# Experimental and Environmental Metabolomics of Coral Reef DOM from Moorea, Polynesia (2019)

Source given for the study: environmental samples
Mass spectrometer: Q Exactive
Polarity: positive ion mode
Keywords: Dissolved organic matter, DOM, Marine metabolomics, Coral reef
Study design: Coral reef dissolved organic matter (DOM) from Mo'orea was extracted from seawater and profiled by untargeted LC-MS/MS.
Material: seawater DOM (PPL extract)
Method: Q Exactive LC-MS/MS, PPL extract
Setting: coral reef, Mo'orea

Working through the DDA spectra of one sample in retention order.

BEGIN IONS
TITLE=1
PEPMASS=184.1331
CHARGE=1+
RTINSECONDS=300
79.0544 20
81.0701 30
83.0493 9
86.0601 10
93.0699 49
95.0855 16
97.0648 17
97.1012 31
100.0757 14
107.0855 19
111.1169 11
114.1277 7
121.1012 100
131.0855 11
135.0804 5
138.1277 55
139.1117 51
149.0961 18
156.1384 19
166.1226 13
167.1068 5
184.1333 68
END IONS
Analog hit: Sebacic acid | O=C(O)CCCCCCCCC(=O)O | [M+H-H2O]+ | delta -0.9840 | +HN -O. Ion formula C10H18NO2+. The scaffold is a hypothesis.
Fragment ions: 79.0544 = C6H7+ | 81.0701 = C6H9+ | 83.0493 = C5H7O+ | 93.0699 = C7H9+ (loss of C3H9NO2) | 95.0855 = C7H11+ (loss of C3H7NO2) | 97.0648 = C6H9O+ (loss of C4H9NO) | 97.1012 = C7H13+ (loss of C3H5NO2) | 107.0855 = C8H11+ (loss of C2H7NO2) | 111.1169 = C8H15+ (loss of C2H3NO2) | 121.1012 = C9H13+ (loss of CH5NO2) | 131.0855 = C10H11+ (loss of 2 H2O + NH3) | 138.1277 = C9H16N+ (loss of CH2O2) | 139.1117 = C9H15O+ (loss of CH3NO) | 149.0961 = C10H13O+ (loss of H2O + NH3) | 156.1384 = C9H18NO+ (loss of CO) | 166.1226 = C10H16NO+ (loss of H2O) | 167.1068 = C10H15O2+ (loss of NH3) | 184.1333 = C10H18NO2+ precursor

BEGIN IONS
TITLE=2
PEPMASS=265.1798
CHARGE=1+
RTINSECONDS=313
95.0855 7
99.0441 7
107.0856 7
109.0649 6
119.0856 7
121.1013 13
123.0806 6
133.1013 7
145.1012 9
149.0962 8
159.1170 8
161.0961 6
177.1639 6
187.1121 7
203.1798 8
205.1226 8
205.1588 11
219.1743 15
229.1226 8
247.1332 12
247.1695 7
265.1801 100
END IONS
Composition C16H25O3+; not identified further.
Fragment ions: 95.0855 = C7H11+ | 99.0441 = C5H7O2+ | 107.0856 = C8H11+ | 109.0649 = C7H9O+ | 119.0856 = C9H11+ | 121.1013 = C9H13+ | 123.0806 = C8H11O+ | 133.1013 = C10H13+ | 145.1012 = C11H13+ | 149.0962 = C10H13O+ | 159.1170 = C12H15+ | 161.0961 = C11H13O+ | 177.1639 = C13H21+ (loss of C3H4O3) | 187.1121 = C13H15O+ (loss of C3H10O2) | 203.1798 = C15H23+ (loss of CH2O3) | 205.1226 = C13H17O2+ (loss of C3H8O) | 205.1588 = C14H21O+ (loss of C2H4O2) | 219.1743 = C15H23O+ (loss of CH2O2) | 247.1695 = C16H23O2+ (loss of H2O) | 265.1801 = C16H25O3+ precursor

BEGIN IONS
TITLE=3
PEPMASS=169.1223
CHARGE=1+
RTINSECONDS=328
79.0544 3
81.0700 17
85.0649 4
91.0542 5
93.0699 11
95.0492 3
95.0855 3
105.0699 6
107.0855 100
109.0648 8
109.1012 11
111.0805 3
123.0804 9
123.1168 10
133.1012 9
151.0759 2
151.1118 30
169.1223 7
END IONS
Composition C10H17O2+; not identified further.
Fragment ions: 81.0700 = C6H9+ (loss of C4H8O2) | 91.0542 = C7H7+ (loss of C3H10O2) | 93.0699 = C7H9+ (loss of C3H8O2) | 105.0699 = C8H9+ (loss of C2H8O2) | 107.0855 = C8H11+ (loss of C2H6O2) | 109.0648 = C7H9O+ (loss of C3H8O) | 109.1012 = C8H13+ (loss of C2H4O2) | 123.0804 = C8H11O+ (loss of C2H6O) | 123.1168 = C9H15+ (loss of CH2O2) | 133.1012 = C10H13+ (loss of 2 H2O) | 151.1118 = C10H15O+ (loss of H2O) | 169.1223 = C10H17O2+ precursor

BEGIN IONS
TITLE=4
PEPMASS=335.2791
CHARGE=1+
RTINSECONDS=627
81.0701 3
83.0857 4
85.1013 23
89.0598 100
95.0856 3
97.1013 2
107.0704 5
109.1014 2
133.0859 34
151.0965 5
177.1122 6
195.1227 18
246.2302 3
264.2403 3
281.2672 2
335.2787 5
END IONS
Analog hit: Tetraethyleneglycol monobutyl ether | CCCCOCCOCCOCCOCCO | [M+H]+ | delta +84.0939 | +C6H12. Ion C18H39O5+, neutral C18H38O5. The scaffold is a hypothesis.
Fragment ions: 83.0857 = C6H11+ | 107.0704 = C4H11O3+ | 151.0965 = C6H15O4+ | 195.1227 = C8H19O5+ | 335.2787 = C18H39O5+ precursor
